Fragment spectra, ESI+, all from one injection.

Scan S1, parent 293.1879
41.0376 8 C3H5+
44.0486 26 C2H6N+
56.0490 2
58.0645 14 C3H8N+
67.0535 3
69.0690 42 C5H9+
70.0646 3
71.0726 12
72.0795 7 C4H10N+
100.1115 100 C6H14N+
101.1144 2
110.0437 3
124.0939 2
205.0779 1
Annotation?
C16H25N2O3+; most likely C16H24N2O3 as [M+H]+. No structure assigned. Likely class: Carboxylic acids and derivatives. Estimated probability 0.97. Eluted at 2.9 min.
Possible structures for C16H24N2O3 [M+H]+ (probability): 18% CCC(C)C(NC)C(=O)NC(Cc1ccccc1)C(=O)O (in silico) | 82% something else

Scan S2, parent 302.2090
44.0490 3
70.0634 3
86.0963 100 C5H12N+
103.0522 2
130.0642 3
131.0489 2
132.1007 8 C6H14NO2+
143.1174 50 C7H15N2O+
144.0819 5
157.1334 6 C8H17N2O+
159.0916 12 C10H11N2+
189.1228 5 C8H17N2O3+
284.1103 6
285.1244 3
Identity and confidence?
C14H28N3O4+; most likely C14H27N3O4 as [M+H]+. No structure assigned. Estimated probability 0.97. Eluted at 2.9 min.
Possible structures for C14H27N3O4 [M+H]+ (probability): 13% CC(C)CC(N)C(=O)NCC(=O)NC(CC(C)C)C(=O)O | 8% Leu-Gly-Ile, CCC(C)C(NC(=O)CNC(=O)C(N)CC(C)C)C(=O)O | 7% Ile-Gly-Leu, CCC(C)C(N)C(=O)NCC(=O)NC(CC(C)C)C(=O)O | 5% Ile-Gly-Ile, CCC(C)C(N)C(=O)NCC(=O)NC(C(=O)O)C(C)CC | 67% something else

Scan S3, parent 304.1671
55.0537 4 C4H7+
69.0689 3 C5H9+
72.0801 100 C4H10N+
99.0431 2
118.0855 2
127.0864 4 C6H11N2O+
144.0801 3 C10H10N+
146.0599 6 C9H8NO+
159.0915 10 C10H11N2+
188.0704 81 C11H10NO2+
189.0733 3
205.0974 17 C11H13N2O2+ loss of C5H9NO
226.0849 2
263.0791 5
Identity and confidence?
C16H21N3O3, [M+H]+: Val-trp or an isomer (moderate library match). CC(C)C(N)C(=O)NC(Cc1c[nH]c2ccccc12)C(=O)O. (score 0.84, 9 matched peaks). Eluted at 2.8 min.

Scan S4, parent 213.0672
70.0641 1
77.0365 1
130.0282 1
130.0656 5 C9H8N+ loss of C3HNO2
140.0488 1 C10H6N+ loss of C2H3NO2
157.0760 1 C10H9N2+ loss of C2O2
158.0591 13 C10H8NO+ loss of C2HNO
167.0596 3 C11H7N2+ loss of CH2O2
184.0647 1
185.0713 13 C11H9N2O+ loss of CO
186.0550 5 C11H8NO2+ loss of HCN
186.0897 2
195.0546 5 C12H7N2O+ loss of H2O
213.0657 100 C12H9N2O2+ (precursor)
Annotation?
Composition C12H9N2O2+; not identified further. Estimated probability 1.00. Eluted at 2.7 min.

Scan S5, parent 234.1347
44.0485 2
57.0694 8 C4H9+
68.0491 4
71.0488 7
85.0640 9 C5H9O+
86.0602 2 C4H8NO+
87.0444 13 C4H7O2+
94.0654 2
104.0705 5
114.0550 3 C5H8NO2+
117.0546 3 C5H9O3+
132.0655 12 C5H10NO3+
150.0759 100 C5H12NO4+ loss of C5H8O
234.1345 9 C10H20NO5+ (precursor)
What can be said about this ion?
Level 3: related to the [M+H]+ ion of Thr-C5:0, CCCCC(=O)NC(C(=O)O)C(C)O, with +CH2O (+30.0106 Da). That gives C10H19NO5 ([M+H]+). The link is tentative. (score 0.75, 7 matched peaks). Eluted at 2.6 min.

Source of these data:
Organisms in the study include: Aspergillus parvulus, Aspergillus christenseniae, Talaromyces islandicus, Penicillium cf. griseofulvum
Instrument: 6545 Q-TOF LC/MS
Study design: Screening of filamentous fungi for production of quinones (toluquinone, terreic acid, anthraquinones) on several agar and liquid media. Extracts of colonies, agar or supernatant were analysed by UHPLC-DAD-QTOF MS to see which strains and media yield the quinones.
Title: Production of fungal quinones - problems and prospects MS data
